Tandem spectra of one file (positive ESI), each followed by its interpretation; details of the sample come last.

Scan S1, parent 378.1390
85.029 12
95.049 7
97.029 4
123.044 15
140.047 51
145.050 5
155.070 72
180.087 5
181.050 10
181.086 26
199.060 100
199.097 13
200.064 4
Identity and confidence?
Main product ions: 199.060 C9H11O5+, 181.086 C10H13O3+, 155.070 C8H11O3+, 123.044 C7H7O2+. [M+NH4]+ of C15H20O10: Glucosyringic acid, COc1cc(C(=O)O)cc(OC)c1OC1OC(CO)C(O)C(O)C1O, or an isomer much like it. tR 61 s.
Candidates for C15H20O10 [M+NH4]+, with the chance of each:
  Glucosyringic acid, COc1cc(C(=O)O)cc(OC)c1OC1OC(CO)C(O)C(O)C1O, p=0.40
  Benzoic acid + 1O, 2MeO, O-Hex, COc1cc(C(=O)OC2OC(CO)C(O)C(O)C2O)cc(OC)c1O, p=0.12
  other, p=0.48

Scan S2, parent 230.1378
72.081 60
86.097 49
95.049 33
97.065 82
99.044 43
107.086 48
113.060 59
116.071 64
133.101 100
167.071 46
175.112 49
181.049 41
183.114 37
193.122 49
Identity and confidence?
Assigned ions: 167.071 C9H11O3+, 113.060 C6H9O2+, 107.086 C8H11+, 97.065 C6H9O+. Composition C11H20NO4+; not identified further. tR 61 s.

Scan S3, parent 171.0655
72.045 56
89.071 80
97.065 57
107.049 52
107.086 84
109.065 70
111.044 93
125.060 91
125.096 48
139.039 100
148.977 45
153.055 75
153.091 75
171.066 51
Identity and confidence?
Peaks explained: 153.055 C8H9O3+, 139.039 C7H7O3+, 125.060 C7H9O2+, 111.044 C6H7O2+, 109.065 C7H9O+, 97.065 C6H9O+. Composition C8H11O4+; not identified further. tR 63 s.

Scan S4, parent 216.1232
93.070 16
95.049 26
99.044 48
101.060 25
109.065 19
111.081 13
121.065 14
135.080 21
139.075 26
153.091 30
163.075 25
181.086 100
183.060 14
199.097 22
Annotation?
Assigned ions: 181.086 C10H13O3+, 163.075 C10H11O2+, 153.091 C9H13O2+, 139.075 C8H11O2+, 99.044 C5H7O2+, 95.049 C6H7O+. C10H18NO4+; most likely C10H14O4 as [M+NH4]+. No structure assigned. tR 67 s.
Candidates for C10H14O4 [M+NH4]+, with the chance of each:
  1-(2-methyl-5-oxooxolan-2-yl)pentane-1,4-dione, CC(=O)CCC(=O)C1(C)CCC(=O)O1, p=0.23
  CC1C2OC3(C)CC(=O)C1CC3(O)O2, p=0.03
  other, p=0.74

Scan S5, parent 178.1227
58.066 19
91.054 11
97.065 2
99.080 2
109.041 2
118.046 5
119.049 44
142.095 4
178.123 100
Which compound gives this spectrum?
Peaks explained: 119.049 C8H7O+, 99.080 C6H11O+, 97.065 C6H9O+, 91.054 C7H7+, 58.066 C3H8N+. Composition C11H16NO+; not identified further. tR 60 s.
Candidates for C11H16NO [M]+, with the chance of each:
  (3-formylphenyl)methyl-trimethylazanium, C[N+](C)(C)Cc1cccc(C=O)c1, p=0.30
  (2-formylphenyl)methyl-trimethylazanium, C[N+](C)(C)Cc1ccccc1C=O, p=0.27
  trimethyl(phenacyl)azanium, C[N+](C)(C)CC(=O)c1ccccc1, p=0.16
  (4-formylphenyl)methyl-trimethylazanium, C[N+](C)(C)Cc1ccc(C=O)cc1, p=0.04
  other, p=0.23

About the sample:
Sample origin: Homo sapiens
MS platform: Q Exactive
Study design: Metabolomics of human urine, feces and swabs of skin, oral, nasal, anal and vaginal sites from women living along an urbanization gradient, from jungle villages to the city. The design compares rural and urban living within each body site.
Material: oral cavity
Method: C18 positive ESI, Q Exactive
Clinical group: healthy
Extract: ethanol-water (9:1)
Study: Amerindians UrbanizationGradient
Tags: feces, urine, skin, urban
